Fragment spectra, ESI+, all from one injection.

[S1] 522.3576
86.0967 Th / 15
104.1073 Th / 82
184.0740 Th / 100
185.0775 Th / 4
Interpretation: [M+H]+ of LPC 18:1, C26H52NO7P (rule-based lipid annotation). Eluted at 5.9 min.
Peak formulas, by exact mass: 86.0967: C5H12N+; 104.1073: C5H14NO+; 184.0740: C5H15NO4P+

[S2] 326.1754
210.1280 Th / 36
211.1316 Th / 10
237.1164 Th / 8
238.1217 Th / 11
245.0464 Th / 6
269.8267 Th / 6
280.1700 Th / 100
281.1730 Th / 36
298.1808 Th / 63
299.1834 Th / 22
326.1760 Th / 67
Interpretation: Ion C20H24NO3+, likely [M+H]+ of C20H23NO3; structure open. Confidence 0.91. Eluted at 5.8 min.
Peak formulas, by exact mass: 210.1280: C15H16N+; 280.1700: C19H22NO+ loss of CH2O2; 298.1808: C19H24NO2+ loss of CO; 326.1760: precursor

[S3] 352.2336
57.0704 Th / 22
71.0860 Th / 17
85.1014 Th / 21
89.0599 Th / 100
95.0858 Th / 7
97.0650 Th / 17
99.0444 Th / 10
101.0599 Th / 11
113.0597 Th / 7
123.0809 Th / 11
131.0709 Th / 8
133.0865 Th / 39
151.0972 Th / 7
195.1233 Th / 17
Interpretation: Ion C16H34NO7+, likely [M+NH4]+ of C16H30O7; structure open. Likely class: Organooxygen compounds. Confidence 0.96. Eluted at 5.8 min.
Peak formulas, by exact mass: 57.0704: C4H9+; 71.0860: C5H11+; 85.1014: C6H13+; 89.0599: C4H9O2+; 95.0858: C7H11+; 97.0650: C6H9O+; 99.0444: C5H7O2+; 101.0599: C5H9O2+; 113.0597: C6H9O2+; 131.0709: C6H11O3+; 133.0865: C6H13O3+; 151.0972: C6H15O4+; 195.1233: C8H19O5+

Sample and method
Organism: Homo sapiens
Mass spectrometer: Q Exactive
Study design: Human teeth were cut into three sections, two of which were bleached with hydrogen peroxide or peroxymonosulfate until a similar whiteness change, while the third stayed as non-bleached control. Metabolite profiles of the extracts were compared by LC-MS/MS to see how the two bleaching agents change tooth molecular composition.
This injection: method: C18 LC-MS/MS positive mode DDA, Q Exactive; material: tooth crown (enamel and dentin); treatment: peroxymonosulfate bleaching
Study: phase 3 300 human teeth samples
